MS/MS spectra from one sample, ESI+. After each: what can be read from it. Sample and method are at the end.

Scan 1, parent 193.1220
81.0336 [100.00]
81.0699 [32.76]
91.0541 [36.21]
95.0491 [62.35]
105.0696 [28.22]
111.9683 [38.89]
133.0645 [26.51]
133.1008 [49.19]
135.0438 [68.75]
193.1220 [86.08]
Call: Composition C12H17O2+; not identified further. Observed at 4.6 min.

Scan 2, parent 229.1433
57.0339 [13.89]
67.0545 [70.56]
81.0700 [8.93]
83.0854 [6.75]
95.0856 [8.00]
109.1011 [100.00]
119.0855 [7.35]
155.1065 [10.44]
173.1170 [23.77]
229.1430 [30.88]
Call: Ion C12H21O4+, likely [M+H]+ of C12H20O4; structure open. Observed at 4.6 min.

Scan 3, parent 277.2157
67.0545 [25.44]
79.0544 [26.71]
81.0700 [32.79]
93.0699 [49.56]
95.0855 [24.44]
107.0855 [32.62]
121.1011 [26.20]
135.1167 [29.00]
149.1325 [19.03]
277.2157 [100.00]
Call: Composition C18H29O2+; not identified further. Observed at 5.1 min.

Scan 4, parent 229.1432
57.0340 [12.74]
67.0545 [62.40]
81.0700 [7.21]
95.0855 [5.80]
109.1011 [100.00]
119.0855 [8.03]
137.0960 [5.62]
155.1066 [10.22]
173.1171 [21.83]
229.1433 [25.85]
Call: Ion C12H21O4+, likely [M+H]+ of C12H20O4; structure open. Observed at 5.2 min.

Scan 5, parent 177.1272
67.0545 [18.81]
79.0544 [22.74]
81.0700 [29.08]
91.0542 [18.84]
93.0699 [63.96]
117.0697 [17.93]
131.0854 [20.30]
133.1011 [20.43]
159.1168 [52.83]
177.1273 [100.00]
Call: Composition C12H17O+; not identified further. Observed at 5.2 min.

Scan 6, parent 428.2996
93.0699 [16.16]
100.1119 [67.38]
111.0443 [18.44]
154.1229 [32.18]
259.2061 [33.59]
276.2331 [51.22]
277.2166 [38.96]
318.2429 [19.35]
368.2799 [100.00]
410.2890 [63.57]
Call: Composition C23H42NO6+; not identified further. Observed at 5.3 min.

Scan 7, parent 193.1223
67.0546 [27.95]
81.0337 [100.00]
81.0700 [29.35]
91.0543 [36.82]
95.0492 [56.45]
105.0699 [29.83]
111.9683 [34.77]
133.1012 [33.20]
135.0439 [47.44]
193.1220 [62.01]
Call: Composition C12H17O2+; not identified further. Observed at 5.4 min.

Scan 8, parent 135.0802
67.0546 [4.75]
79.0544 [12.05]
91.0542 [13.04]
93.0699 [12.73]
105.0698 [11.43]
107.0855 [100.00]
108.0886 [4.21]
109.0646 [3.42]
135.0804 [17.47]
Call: Composition C9H11O+; not identified further. Observed at 5.5 min.

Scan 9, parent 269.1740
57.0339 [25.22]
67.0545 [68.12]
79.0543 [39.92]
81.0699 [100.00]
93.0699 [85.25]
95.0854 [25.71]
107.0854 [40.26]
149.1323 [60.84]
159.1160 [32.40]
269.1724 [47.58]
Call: Composition C15H25O4+; not identified further. Observed at 5.6 min.

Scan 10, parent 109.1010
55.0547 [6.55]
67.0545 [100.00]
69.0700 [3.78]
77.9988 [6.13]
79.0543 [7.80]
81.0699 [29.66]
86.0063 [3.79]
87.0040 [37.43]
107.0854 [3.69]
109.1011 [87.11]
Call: Composition C8H13+; not identified further. Observed at 5.6 min.

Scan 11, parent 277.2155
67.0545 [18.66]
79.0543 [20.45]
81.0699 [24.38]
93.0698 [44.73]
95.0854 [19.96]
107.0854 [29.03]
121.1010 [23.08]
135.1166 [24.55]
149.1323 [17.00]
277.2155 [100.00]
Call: Composition C18H29O2+; not identified further. Observed at 5.6 min.

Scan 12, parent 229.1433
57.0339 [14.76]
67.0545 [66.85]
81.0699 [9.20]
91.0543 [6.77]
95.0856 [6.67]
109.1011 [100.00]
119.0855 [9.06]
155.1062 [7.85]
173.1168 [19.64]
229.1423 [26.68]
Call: Ion C12H21O4+, likely [M+H]+ of C12H20O4; structure open. Observed at 5.7 min.

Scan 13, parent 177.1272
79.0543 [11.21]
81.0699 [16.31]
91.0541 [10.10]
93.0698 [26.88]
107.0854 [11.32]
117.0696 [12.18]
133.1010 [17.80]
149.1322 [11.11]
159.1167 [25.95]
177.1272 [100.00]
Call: Composition C12H17O+; not identified further. Observed at 5.8 min.

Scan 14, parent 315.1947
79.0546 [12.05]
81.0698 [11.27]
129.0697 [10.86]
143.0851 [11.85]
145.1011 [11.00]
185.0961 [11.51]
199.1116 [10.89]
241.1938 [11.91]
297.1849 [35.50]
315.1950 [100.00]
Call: Composition C20H27O3+; not identified further. Observed at 5.9 min.
Structure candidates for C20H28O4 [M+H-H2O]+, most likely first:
17% CCCCCC(=O)C=CC1C=CC(=O)C1CC=CCCCC(=O)O
7% CCCCCC(O)C=CC1C(=O)C=C2OC(=O)CCCC=CCC21
76% not listed

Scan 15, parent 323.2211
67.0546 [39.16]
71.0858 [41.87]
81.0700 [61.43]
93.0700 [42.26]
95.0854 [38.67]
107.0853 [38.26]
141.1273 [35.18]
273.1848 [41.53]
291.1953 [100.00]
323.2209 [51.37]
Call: Composition C19H31O4+; not identified further. Observed at 5.9 min.

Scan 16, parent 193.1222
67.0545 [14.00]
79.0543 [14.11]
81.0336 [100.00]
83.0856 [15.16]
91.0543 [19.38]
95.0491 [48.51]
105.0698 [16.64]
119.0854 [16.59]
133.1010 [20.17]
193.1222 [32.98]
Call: Composition C12H17O2+; not identified further. Observed at 6.1 min.

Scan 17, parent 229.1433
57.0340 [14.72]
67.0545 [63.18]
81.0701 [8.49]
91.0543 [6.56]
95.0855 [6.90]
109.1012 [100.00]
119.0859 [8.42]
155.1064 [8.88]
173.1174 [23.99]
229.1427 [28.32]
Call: Ion C12H21O4+, likely [M+H]+ of C12H20O4; structure open. Observed at 6.2 min.

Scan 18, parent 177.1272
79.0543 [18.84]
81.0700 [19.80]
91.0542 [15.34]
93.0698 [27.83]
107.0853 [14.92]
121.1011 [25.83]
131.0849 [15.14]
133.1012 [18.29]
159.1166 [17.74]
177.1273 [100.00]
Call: Composition C12H17O+; not identified further. Observed at 6.3 min.

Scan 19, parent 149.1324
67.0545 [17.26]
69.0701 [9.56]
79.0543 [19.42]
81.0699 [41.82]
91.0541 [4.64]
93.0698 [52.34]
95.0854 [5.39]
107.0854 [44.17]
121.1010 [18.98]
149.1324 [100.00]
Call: Composition C11H17+; not identified further. Observed at 6.4 min.

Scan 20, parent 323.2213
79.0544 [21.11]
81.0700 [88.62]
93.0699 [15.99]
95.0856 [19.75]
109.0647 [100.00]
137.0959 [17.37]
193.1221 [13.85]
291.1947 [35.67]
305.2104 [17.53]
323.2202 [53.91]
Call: Composition C19H31O4+; not identified further. Observed at 6.5 min.

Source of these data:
Species: Mus musculus
MS platform: Q Exactive
Preparation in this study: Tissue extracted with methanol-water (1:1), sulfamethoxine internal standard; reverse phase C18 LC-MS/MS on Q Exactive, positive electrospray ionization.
Sample: method: C18 reverse phase, positive ESI, Q Exactive; sex: female; material: kidney; extract: methanol-water (1:1)
Data set: ABX 3D Mouse Plates 17-21
Accession: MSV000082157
